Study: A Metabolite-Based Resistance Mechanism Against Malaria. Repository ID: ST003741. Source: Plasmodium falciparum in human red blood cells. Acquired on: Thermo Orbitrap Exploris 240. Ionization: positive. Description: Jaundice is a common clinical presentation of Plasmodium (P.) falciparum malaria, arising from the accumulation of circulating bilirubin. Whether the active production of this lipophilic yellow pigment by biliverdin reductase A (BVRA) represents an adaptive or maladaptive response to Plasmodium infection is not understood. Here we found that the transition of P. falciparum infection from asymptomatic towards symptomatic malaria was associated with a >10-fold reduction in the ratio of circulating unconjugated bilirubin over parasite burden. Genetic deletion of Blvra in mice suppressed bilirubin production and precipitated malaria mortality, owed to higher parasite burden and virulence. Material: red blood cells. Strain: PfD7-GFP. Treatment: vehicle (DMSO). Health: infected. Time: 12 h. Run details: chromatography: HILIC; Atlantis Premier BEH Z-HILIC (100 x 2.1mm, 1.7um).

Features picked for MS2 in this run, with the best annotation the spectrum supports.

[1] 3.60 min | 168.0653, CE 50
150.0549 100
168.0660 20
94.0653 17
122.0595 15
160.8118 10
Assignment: Likely formula C8H9NO3 ([M+H]+, ion C8H10NO3+). (p = 0.99).
Possible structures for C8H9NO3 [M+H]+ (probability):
  15% Pyridoxal, Cc1ncc(CO)c(C=O)c1O
  85% none of these
Assigned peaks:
  94.0653 C6H8N+ loss of C2H2O3
  122.0595 C7H8NO+ loss of CH2O2
  150.0549 C8H8NO2+ loss of H2O
  168.0660 precursor

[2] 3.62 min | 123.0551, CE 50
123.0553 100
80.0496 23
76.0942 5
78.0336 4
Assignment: Likely formula C6H6N2O ([M+H]+, ion C6H7N2O+). (p = 0.92).
Possible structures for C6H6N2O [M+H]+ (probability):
  43% Nicotinamide, NC(=O)c1cccnc1
  8% Isonicotinamide, NC(=O)c1ccncc1
  49% none of these
Assigned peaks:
  78.0336 C5H4N+ loss of CH3NO
  80.0496 C5H6N+ loss of HNCO
  123.0553 precursor

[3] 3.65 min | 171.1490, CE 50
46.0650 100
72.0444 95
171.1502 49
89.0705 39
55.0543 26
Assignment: Likely formula C9H18N2O ([M+H]+, ion C9H19N2O+). Likely class: Organic carbonic acids and derivatives. (p = 0.99).
Possible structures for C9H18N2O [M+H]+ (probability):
  19% 3-Cyclohexyl-1,1-dimethylurea, CN(C)C(=O)NC1CCCCC1
  81% none of these
Assigned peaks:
  46.0650 C2H8N+
  55.0543 C4H7+
  72.0444 C3H6NO+ loss of C6H13N
  89.0705 C3H9N2O+ loss of C6H10
  171.1502 precursor

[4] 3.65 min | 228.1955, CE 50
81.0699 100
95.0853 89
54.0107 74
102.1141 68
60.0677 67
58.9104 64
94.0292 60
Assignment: Ion formula C13H26NO2+; adduct and structure open. (p = 0.97).
Assigned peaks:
  81.0699 C6H9+
  95.0853 C7H11+

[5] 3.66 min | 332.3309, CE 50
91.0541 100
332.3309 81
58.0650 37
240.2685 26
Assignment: [M]+ of C23H42N: Benzyl-dimethyl-tetradecylammonium, CCCCCCCCCCCCCC[N+](C)(C)Cc1ccccc1, or an isomer much like it. Likely class: Benzene and substituted derivatives. (p = 0.97).
Possible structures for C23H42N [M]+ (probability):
  97% Benzyl-dimethyl-tetradecylammonium, CCCCCCCCCCCCCC[N+](C)(C)Cc1ccccc1
  3% none of these
Assigned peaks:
  58.0650 C3H8N+
  91.0541 C7H7+
  240.2685 C16H34N+ loss of C7H8
  332.3309 precursor

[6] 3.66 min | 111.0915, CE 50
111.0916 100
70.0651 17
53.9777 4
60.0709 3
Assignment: Ion formula C6H11N2+; adduct and structure open. (p = 0.99).
Assigned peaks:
  70.0651 C4H8N+ loss of C2H3N
  111.0916 precursor

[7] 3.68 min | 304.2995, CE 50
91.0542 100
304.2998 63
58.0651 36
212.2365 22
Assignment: [M]+ of C21H38N: Benzododecinium, CCCCCCCCCCCC[N+](C)(C)Cc1ccccc1, or an isomer much like it. (p = 0.97).
Possible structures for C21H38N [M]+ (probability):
  97% Benzododecinium, CCCCCCCCCCCC[N+](C)(C)Cc1ccccc1
  3% none of these
Assigned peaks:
  58.0651 C3H8N+
  91.0542 C7H7+
  212.2365 C14H30N+ loss of C7H8
  304.2998 precursor

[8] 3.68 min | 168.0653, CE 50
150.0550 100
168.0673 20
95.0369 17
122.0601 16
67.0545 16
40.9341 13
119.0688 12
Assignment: Likely formula C8H9NO3 ([M+H]+, ion C8H10NO3+). (p = 0.75).
Assigned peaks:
  67.0545 C5H7+
  95.0369 C5H5NO+•
  122.0601 C7H8NO+ loss of CH2O2
  150.0550 C8H8NO2+ loss of H2O
  168.0673 precursor

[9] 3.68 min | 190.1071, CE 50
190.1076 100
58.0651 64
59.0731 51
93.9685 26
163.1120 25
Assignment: Ion formula C8H16NO4+; adduct and structure open. (p = 0.95).
Assigned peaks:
  58.0651 C3H8N+
  190.1076 precursor

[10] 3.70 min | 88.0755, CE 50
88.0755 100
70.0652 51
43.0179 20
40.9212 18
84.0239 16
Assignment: Likely formula C4H9NO ([M+H]+, ion C4H10NO+). (p = 0.93).
Possible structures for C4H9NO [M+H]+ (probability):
  32% 2-(1-Aziridinyl)ethanol, OCCN1CC1
  8% 3-aminobut-3-en-2-ol, C=C(N)C(C)O
  6% (1-methylaziridin-2-yl)methanol, CN1CC1CO
  54% none of these
Assigned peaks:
  43.0179 C2H3O+ loss of C2H7N
  70.0652 C4H8N+ loss of H2O
  88.0755 precursor

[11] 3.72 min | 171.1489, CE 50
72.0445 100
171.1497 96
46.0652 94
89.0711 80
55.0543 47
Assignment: Best structure, with high confidence: 3-Cyclohexyl-1,1-dimethylurea, CN(C)C(=O)NC1CCCCC1 (C9H18N2O, [M+H]+). (p = 0.92).
Possible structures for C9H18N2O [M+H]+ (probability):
  92% 3-Cyclohexyl-1,1-dimethylurea, CN(C)C(=O)NC1CCCCC1
  8% none of these
Assigned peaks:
  46.0652 C2H8N+
  55.0543 C4H7+
  72.0445 C3H6NO+ loss of C6H13N
  89.0711 C3H9N2O+ loss of C6H10
  171.1497 precursor

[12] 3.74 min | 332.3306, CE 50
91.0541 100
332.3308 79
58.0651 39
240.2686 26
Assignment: [M]+ of C23H42N: Benzyl-dimethyl-tetradecylammonium, CCCCCCCCCCCCCC[N+](C)(C)Cc1ccccc1, or an isomer much like it. (p = 0.97).
Possible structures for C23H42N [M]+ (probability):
  97% Benzyl-dimethyl-tetradecylammonium, CCCCCCCCCCCCCC[N+](C)(C)Cc1ccccc1
  3% none of these
Assigned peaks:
  58.0651 C3H8N+
  91.0541 C7H7+
  240.2686 C16H34N+ loss of C7H8
  332.3308 precursor

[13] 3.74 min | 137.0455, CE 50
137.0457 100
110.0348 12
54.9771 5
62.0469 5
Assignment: Likely formula C5H4N4O ([M+H]+, ion C5H5N4O+). (p = 0.92).
Possible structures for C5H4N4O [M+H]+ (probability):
  48% Allopurinol, Oc1ncnc2n[nH]cc12
  4% 1,8-dihydropurin-6-one, O=c1[nH]cnc2c1=NCN=2
  3% 8H-purin-2-ol, Oc1ncc2c(n1)=NCN=2
  45% none of these
Assigned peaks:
  110.0348 C4H4N3O+ loss of HCN
  137.0457 precursor

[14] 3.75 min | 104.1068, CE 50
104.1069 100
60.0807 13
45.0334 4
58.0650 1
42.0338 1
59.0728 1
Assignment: Best structure, with high confidence: Choline, C[N+](C)(C)CCO (C5H14NO, [M]+). Likely class: Organonitrogen compounds. (p = 0.95).
Possible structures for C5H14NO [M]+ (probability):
  95% Choline, C[N+](C)(C)CCO
  5% none of these
Assigned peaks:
  42.0338 C2H4N+ loss of C3H10O
  45.0334 C2H5O+ loss of C3H9N
  58.0650 C3H8N+ dimethyliminium
  60.0807 C3H10N+ protonated trimethylamine
  104.1069 precursor

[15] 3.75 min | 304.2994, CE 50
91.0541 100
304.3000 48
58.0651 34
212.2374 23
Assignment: Ion formula C21H38N+; adduct and structure open. (p = 1.00).
Assigned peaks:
  58.0651 C3H8N+
  91.0541 C7H7+
  212.2374 C14H30N+ loss of C7H8
  304.3000 precursor

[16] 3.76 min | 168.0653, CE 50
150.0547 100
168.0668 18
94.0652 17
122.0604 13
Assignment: Likely formula C8H9NO3 ([M+H]+, ion C8H10NO3+). (p = 1.00).
Possible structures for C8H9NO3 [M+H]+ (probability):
  15% Pyridoxal, Cc1ncc(CO)c(C=O)c1O
  85% none of these
Assigned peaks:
  94.0652 C6H8N+ loss of C2H2O3
  122.0604 C7H8NO+ loss of CH2O2
  150.0547 C8H8NO2+ loss of H2O
  168.0668 precursor

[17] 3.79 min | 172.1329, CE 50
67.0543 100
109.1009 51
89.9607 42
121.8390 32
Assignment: Ion formula C9H18NO2+; adduct and structure open. (p = 0.99).
Assigned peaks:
  67.0543 C5H7+
  109.1009 C8H13+ loss of CH5NO2

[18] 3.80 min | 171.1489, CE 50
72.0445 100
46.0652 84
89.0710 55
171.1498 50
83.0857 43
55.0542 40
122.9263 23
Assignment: Best structure, with high confidence: 3-Cyclohexyl-1,1-dimethylurea, CN(C)C(=O)NC1CCCCC1 (C9H18N2O, [M+H]+). (p = 0.92).
Possible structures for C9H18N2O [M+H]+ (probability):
  92% 3-Cyclohexyl-1,1-dimethylurea, CN(C)C(=O)NC1CCCCC1
  8% none of these
Assigned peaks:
  46.0652 C2H8N+
  55.0542 C4H7+
  72.0445 C3H6NO+ loss of C6H13N
  83.0857 C6H11+ (piece *C1CCCCC1)
  89.0710 C3H9N2O+ loss of C6H10
  171.1498 precursor

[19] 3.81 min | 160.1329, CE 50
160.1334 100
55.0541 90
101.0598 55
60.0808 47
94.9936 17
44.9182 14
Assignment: Ion formula C8H18NO2+; adduct and structure open. (p = 1.00).
Assigned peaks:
  55.0541 C4H7+
  60.0808 C3H10N+
  101.0598 C5H9O2+ loss of C3H9N
  160.1334 precursor

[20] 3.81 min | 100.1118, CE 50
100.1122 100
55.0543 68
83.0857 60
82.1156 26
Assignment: Ion formula C6H14N+; adduct and structure open. (p = 1.00).
Assigned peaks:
  55.0543 C4H7+ loss of C2H7N
  83.0857 C6H11+ loss of NH3
  100.1122 precursor

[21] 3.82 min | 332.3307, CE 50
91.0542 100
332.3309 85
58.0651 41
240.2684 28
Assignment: [M]+ of C23H42N: Benzyl-dimethyl-tetradecylammonium, CCCCCCCCCCCCCC[N+](C)(C)Cc1ccccc1, or an isomer much like it. (p = 0.97).
Possible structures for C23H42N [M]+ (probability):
  97% Benzyl-dimethyl-tetradecylammonium, CCCCCCCCCCCCCC[N+](C)(C)Cc1ccccc1
  3% none of these
Assigned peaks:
  58.0651 C3H8N+
  91.0542 C7H7+
  240.2684 C16H34N+ loss of C7H8
  332.3309 precursor

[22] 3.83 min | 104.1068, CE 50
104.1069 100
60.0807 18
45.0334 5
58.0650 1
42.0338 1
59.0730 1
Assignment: Best structure, with high confidence: Choline, C[N+](C)(C)CCO (C5H14NO, [M]+). (p = 0.94).
Possible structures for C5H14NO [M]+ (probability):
  94% Choline, C[N+](C)(C)CCO
  6% none of these
Assigned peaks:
  42.0338 C2H4N+ loss of C3H10O
  45.0334 C2H5O+ loss of C3H9N
  58.0650 C3H8N+ dimethyliminium
  60.0807 C3H10N+ protonated trimethylamine
  104.1069 precursor

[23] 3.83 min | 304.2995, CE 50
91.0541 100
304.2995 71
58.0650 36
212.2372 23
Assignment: [M]+ of C21H38N: Benzododecinium, CCCCCCCCCCCC[N+](C)(C)Cc1ccccc1, or an isomer much like it. (p = 0.97).
Possible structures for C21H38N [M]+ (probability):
  97% Benzododecinium, CCCCCCCCCCCC[N+](C)(C)Cc1ccccc1
  3% none of these
Assigned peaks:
  58.0650 C3H8N+
  91.0541 C7H7+
  212.2372 C14H30N+ loss of C7H8
  304.2995 precursor

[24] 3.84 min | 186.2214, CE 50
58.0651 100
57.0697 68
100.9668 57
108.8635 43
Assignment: Ion formula C12H28N+; adduct and structure open. Likely class: Organonitrogen compounds. (p = 1.00).
Assigned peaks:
  57.0697 C4H9+
  58.0651 C3H8N+

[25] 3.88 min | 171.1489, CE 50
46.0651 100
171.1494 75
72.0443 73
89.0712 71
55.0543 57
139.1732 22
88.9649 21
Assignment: Best structure, with high confidence: 3-Cyclohexyl-1,1-dimethylurea, CN(C)C(=O)NC1CCCCC1 (C9H18N2O, [M+H]+). (p = 0.90).
Possible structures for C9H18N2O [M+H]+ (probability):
  90% 3-Cyclohexyl-1,1-dimethylurea, CN(C)C(=O)NC1CCCCC1
  10% none of these
Assigned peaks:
  46.0651 C2H8N+
  55.0543 C4H7+
  72.0443 C3H6NO+ loss of C6H13N
  89.0712 C3H9N2O+ loss of C6H10
  171.1494 precursor
